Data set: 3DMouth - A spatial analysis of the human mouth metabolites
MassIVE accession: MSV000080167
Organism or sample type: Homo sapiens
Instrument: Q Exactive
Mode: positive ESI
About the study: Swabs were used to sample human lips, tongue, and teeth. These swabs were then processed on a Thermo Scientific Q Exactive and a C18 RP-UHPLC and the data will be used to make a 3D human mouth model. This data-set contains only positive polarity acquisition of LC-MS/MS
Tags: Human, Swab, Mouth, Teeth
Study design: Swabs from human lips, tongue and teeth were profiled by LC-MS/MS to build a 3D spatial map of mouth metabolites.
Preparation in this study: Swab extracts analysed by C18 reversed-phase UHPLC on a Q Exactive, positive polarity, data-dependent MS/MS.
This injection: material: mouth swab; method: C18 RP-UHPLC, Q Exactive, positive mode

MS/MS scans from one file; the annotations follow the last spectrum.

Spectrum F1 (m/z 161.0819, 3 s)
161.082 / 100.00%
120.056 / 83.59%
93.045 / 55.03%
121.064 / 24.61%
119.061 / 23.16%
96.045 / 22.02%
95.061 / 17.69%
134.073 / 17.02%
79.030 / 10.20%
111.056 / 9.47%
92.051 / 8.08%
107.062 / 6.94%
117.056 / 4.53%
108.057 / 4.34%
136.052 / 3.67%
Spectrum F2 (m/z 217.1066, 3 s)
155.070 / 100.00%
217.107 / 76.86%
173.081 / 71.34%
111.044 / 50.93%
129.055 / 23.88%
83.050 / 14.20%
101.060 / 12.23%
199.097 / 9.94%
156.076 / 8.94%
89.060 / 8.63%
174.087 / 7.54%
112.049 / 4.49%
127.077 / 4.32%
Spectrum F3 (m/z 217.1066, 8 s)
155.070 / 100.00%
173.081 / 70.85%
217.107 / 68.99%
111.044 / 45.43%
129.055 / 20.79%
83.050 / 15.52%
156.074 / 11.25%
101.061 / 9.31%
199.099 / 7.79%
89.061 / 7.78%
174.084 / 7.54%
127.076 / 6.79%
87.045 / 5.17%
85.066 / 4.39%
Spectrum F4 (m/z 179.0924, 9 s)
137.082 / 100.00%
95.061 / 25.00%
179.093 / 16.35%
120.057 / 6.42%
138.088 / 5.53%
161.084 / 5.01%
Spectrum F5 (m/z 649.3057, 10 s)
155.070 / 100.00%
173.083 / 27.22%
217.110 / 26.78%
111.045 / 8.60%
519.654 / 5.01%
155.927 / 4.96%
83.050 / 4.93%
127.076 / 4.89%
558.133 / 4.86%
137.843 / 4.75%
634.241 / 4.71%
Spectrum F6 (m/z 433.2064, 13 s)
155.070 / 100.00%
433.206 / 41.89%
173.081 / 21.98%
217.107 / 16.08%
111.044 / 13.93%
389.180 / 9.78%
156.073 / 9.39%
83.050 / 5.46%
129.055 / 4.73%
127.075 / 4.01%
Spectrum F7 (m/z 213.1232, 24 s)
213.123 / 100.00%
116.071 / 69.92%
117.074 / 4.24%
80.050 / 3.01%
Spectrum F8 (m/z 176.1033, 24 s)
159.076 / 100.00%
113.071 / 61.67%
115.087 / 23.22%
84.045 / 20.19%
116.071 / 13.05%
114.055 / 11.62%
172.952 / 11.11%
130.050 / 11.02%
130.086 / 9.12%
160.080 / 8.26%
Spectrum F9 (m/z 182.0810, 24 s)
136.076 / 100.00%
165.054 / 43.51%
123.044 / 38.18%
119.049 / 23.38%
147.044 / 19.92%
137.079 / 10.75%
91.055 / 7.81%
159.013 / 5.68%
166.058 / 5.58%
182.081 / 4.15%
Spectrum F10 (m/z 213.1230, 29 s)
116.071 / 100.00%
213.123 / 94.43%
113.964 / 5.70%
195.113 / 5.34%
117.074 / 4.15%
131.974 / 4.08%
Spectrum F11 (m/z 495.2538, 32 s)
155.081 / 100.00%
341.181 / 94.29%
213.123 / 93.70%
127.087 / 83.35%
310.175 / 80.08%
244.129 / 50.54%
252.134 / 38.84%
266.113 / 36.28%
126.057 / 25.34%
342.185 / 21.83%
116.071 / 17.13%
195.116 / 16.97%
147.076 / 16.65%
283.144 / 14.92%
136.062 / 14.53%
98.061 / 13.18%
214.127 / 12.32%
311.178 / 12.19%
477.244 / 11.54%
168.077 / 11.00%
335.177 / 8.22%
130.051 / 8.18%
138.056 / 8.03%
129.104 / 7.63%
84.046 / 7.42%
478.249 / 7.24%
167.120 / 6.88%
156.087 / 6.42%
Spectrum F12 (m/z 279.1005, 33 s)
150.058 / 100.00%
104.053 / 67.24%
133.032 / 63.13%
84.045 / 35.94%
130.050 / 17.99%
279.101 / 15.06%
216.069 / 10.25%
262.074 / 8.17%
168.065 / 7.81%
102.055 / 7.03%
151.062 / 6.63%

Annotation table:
F1 (161.0819): Composition C8H9N4+; not identified further.
Peaks:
- 79.030 C4H3N2+ (loss of C4H6N2)
- 93.045 C5H5N2+ (loss of C3H4N2)
- 95.061 C5H7N2+ (loss of C3H2N2)
- 119.061 C7H7N2+ (loss of CH2N2)
- 120.056 C6H6N3+ (loss of C2H3N)
- 121.064 C6H7N3+•
- 161.082 C8H9N4+ (precursor)
F2 (217.1066): Composition C10H17O5+; not identified further.
Peaks:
- 83.050 C5H7O+ (loss of C5H10O4)
- 89.060 C4H9O2+ (loss of C6H8O3)
- 101.060 C5H9O2+ (loss of C5H8O3)
- 111.044 C6H7O2+ (loss of C4H10O3)
- 129.055 C6H9O3+ (loss of C4H8O2)
- 173.081 C8H13O4+ (loss of C2H4O)
- 199.097 C10H15O4+ (loss of H2O)
- 217.107 C10H17O5+ (precursor)
F3 (217.1066): Composition C10H17O5+; not identified further.
Peaks:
- 83.050 C5H7O+ (loss of C5H10O4)
- 111.044 C6H7O2+ (loss of C4H10O3)
- 127.076 C7H11O2+ (loss of C3H6O3)
- 129.055 C6H9O3+ (loss of C4H8O2)
- 173.081 C8H13O4+ (loss of C2H4O)
- 217.107 C10H17O5+ (precursor)
F4 (179.0924): Composition C8H11N4O+; not identified further.
Peaks:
- 95.061 C5H7N2+ (loss of C3H4N2O)
- 137.082 C6H9N4+ (loss of C2H2O)
- 179.093 C8H11N4O+ (precursor)
F5 (649.3057): No annotation.
F6 (433.2064): Composition C20H33O10+; not identified further. Likely class: Carboxylic acids and derivatives.
Peaks:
- 83.050 C5H7O+
- 111.044 C6H7O2+
- 127.075 C7H11O2+
- 129.055 C6H9O3+
- 173.081 C8H13O4+
- 217.107 C10H17O5+
- 389.180 C18H29O9+ (loss of C2H4O)
- 433.206 C20H33O10+ (precursor)
F7 (213.1232): Composition C10H17N2O3+; not identified further. Likely class: Carboxylic acids and derivatives. Possibly formed in the source.
Peaks:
- 80.050 C5H6N+ (loss of C5H11NO3)
- 116.071 C5H10NO2+ (loss of C5H7NO)
- 213.123 C10H17N2O3+ (precursor)
F8 (176.1033): Tentative: Citrulline (C6H13N3O3, [M+H]+), N=C(O)NCCCC(N)C(=O)O, or a close isomer.
Peaks:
- 113.071 C5H9N2O+ (loss of CH5NO2)
- 114.055 C5H8NO2+ (loss of CH6N2O)
- 115.087 C5H11N2O+ (loss of CH3NO2)
- 116.071 C5H10NO2+ (loss of CH4N2O)
- 159.076 C6H11N2O3+ (loss of NH3)
F9 (182.0810): Neutral formula C9H11NO3 ([M+H]+); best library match Tyrosine, SMILES NC(Cc1ccc(O)cc1)C(=O)O. Class: Organic acids and derivatives > Carboxylic acids and derivatives.
Peaks:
- 91.055 C7H7+ (loss of C2H5NO3)
- 119.049 C8H7O+ (loss of CH5NO2)
- 123.044 C7H7O2+ (loss of C2H5NO)
- 136.076 C8H10NO+ (loss of CH2O2)
- 147.044 C9H7O2+ (loss of H2O + NH3)
- 165.054 C9H9O3+ (loss of NH3)
- 182.081 C9H12NO3+ (precursor)
F10 (213.1230): Composition C10H17N2O3+; not identified further. Likely class: Carboxylic acids and derivatives. Possibly formed in the source. Co-elutes with F11, which gives this ion as a fragment: possibly formed in the source.
Peaks:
- 116.071 C5H10NO2+ (loss of C5H7NO)
- 195.113 C10H15N2O2+ (loss of H2O)
- 213.123 C10H17N2O3+ (precursor)
F11 (495.2538): Ion C22H35N6O7+, likely [M+H]+ of C22H34N6O7; structure open. Likely class: Polypeptides.
Candidates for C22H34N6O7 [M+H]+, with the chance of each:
- NC(=O)CCC(N)C(=O)NCC(=O)N1CCCC1C(=O)N1CCCC1C(=O)N1CCCC1C(=O)O (in silico), p=0.07
- NCC(=O)NC(CCC(N)=O)C(=O)N1CCCC1C(=O)N1CCCC1C(=O)N1CCCC1C(=O)O (in silico), p=0.06
- something else, p=0.87
Peaks:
- 116.071 C5H10NO2+
- 127.087 C6H11N2O+
- 136.062 C5H6N5+
- 147.076 C5H11N2O3+
- 168.077 C7H10N3O2+
- 213.123 C10H17N2O3+
- 244.129 C10H18N3O4+
- 252.134 C12H18N3O3+
- 266.113 C12H16N3O4+
- 283.144 C17H19N2O2+
- 341.181 C15H25N4O5+ (loss of C7H10N2O2)
F12 (279.1005): [M+H]+ of gamma-Glutamylmethionine (C10H18N2O5S); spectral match. CSCCC(N=C(O)CCC(N)C(=O)O)C(=O)O.
Peaks:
- 84.045 C4H6NO+ (loss of C6H13NO4S)
- 102.055 C4H8NO2+ (*CCC(N)C(=O)O)
- 104.053 C4H10NS+ (loss of C6H9NO5)
- 130.050 C5H8NO3+ (loss of C5H11NO2S)
- 133.032 C5H9O2S+ (*C(CCSC)C(=O)O)
- 150.058 C5H12NO2S+ (loss of C5H7NO3)
- 168.065 C8H10NO3+ (loss of C2H9NO2S)
- 216.069 C9H14NO3S+ (loss of CH5NO2)
- 262.074 C10H16NO5S+ (loss of NH3)
- 279.101 C10H19N2O5S+ (precursor)
